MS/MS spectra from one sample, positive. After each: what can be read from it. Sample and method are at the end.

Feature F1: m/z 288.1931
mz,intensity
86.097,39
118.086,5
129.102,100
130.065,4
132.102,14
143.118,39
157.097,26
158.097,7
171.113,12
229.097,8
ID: Likely formula C13H25N3O4 ([M+H]+, ion C13H26N3O4+). Elutes at 110 s.
Chance of each structure for C13H25N3O4 [M+H]+: Gly-Val-Leu, CC(C)CC(NC(=O)C(NC(=O)CN)C(C)C)C(=O)O, p=10%; Gly-Leu-Val, CC(C)CC(NC(=O)CN)C(=O)NC(C(=O)O)C(C)C, p=8%; Leu-Gly-Val, CC(C)CC(N)C(=O)NCC(=O)NC(C(=O)O)C(C)C, p=7%; Gly-Ile-Val, CCC(C)C(NC(=O)CN)C(=O)NC(C(=O)O)C(C)C, p=6%; Gly-Val-Ile, CCC(C)C(NC(=O)C(NC(=O)CN)C(C)C)C(=O)O, p=5%; not listed, p=64%
Annotated peaks: 86.097 = C5H12N+; 118.086 = C5H12NO2+; 129.102 = C6H13N2O+; 130.065 = C9H8N+; 132.102 = C6H14NO2+; 143.118 = C7H15N2O+; 157.097 = C7H13N2O2+; 158.097 = C11H12N+; 171.113 = C8H15N2O2+

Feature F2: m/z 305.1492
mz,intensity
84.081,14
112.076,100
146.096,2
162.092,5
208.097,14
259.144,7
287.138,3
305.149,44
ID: Likely formula C16H20N2O4 ([M+H]+, ion C16H21N2O4+). Likely class: Carboxylic acids and derivatives. Elutes at 116 s.
Chance of each structure for C16H20N2O4 [M+H]+: CC(=O)N1CCCC1C(=O)NC(Cc1ccccc1)C(=O)O, p=23%; CC(=O)NC(Cc1ccccc1)C(=O)N1CCCC1C(=O)O, p=4%; not listed, p=73%
Annotated peaks: 84.081 = C5H10N+; 112.076 = C6H10NO+; 162.092 = C10H12NO+; 208.097 = C11H14NO3+ (C5H7NO lost); 259.144 = C15H19N2O2+ (CH2O2 lost); 305.149 = precursor

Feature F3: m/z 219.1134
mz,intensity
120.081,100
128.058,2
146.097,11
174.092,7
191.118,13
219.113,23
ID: Composition C12H15N2O2+; not identified further. Elutes at 118 s.
Chance of each structure for C12H14N2O2 [M+H]+: Cyclo(L-Phe-Ala), CC1NC(=O)C(Cc2ccccc2)NC1=O, p=46%; not listed, p=54%
Annotated peaks: 120.081 = C8H10N+ (C4H5NO2 lost); 146.097 = C10H12N+ (C2H3NO2 lost); 174.092 = C11H12NO+ (CH3NO lost); 191.118 = C11H15N2O+ (CO lost); 219.113 = precursor

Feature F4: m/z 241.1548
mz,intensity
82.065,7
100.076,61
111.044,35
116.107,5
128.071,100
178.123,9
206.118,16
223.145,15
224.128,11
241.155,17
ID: Composition C12H21N2O3+; not identified further. Elutes at 111 s.
Annotated peaks: 82.065 = C5H8N+; 100.076 = C5H10NO+; 111.044 = C6H7O2+; 116.107 = C6H14NO+; 128.071 = C6H10NO2+; 178.123 = C11H16NO+ (CH5NO2 lost); 206.118 = C12H16NO2+ (H2O + NH3 lost); 223.145 = C12H19N2O2+ (H2O lost); 224.128 = C12H18NO3+ (NH3 lost); 241.155 = precursor

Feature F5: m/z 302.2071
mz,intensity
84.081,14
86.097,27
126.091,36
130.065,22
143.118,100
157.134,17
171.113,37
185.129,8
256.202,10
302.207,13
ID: Likely formula C14H27N3O4 ([M+H]+, ion C14H28N3O4+). Elutes at 111 s.
Annotated peaks: 84.081 = C5H10N+; 86.097 = C5H12N+; 126.091 = C7H12NO+; 130.065 = C9H8N+; 143.118 = C7H15N2O+; 157.134 = C8H17N2O+; 171.113 = C8H15N2O2+; 185.129 = C9H17N2O2+; 256.202 = C13H26N3O2+ (CH2O2 lost); 302.207 = precursor

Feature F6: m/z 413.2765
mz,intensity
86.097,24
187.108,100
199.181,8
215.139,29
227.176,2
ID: Likely formula C20H36N4O5 ([M+H]+, ion C20H37N4O5+). Elutes at 114 s.
Annotated peaks: 86.097 = C5H12N+; 187.108 = C8H15N2O3+; 199.181 = C11H23N2O+; 215.139 = C10H19N2O3+

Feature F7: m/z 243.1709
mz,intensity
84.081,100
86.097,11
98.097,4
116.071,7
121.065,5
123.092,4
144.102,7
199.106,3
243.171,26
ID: Composition C12H23N2O3+; not identified further. Elutes at 117 s.
Annotated peaks: 84.081 = C5H10N+; 86.097 = C5H12N+; 116.071 = C5H10NO2+; 121.065 = C8H9O+; 123.092 = C7H11N2+; 144.102 = C7H14NO2+ (C5H9NO lost); 243.171 = precursor

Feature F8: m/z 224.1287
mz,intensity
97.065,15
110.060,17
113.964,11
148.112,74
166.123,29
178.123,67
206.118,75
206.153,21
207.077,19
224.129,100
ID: Composition C12H18NO3+; not identified further. Elutes at 113 s.
Annotated peaks: 97.065 = C6H9O+; 110.060 = C6H8NO+; 148.112 = C10H14N+ (C2H4O3 lost); 166.123 = C10H16NO+ (C2H2O2 lost); 178.123 = C11H16NO+ (CH2O2 lost); 206.118 = C12H16NO2+ (H2O lost); 224.129 = precursor

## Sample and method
Organism or sample type: Amycolatopsis
Acquired on: Q-Exactive
Study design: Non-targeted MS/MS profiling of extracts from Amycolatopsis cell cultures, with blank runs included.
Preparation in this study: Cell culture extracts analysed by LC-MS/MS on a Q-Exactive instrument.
Sample metadata: material: cell culture extract; method: Q-Exactive LC-MS/MS
Data set: Amycolatopsis Extracts
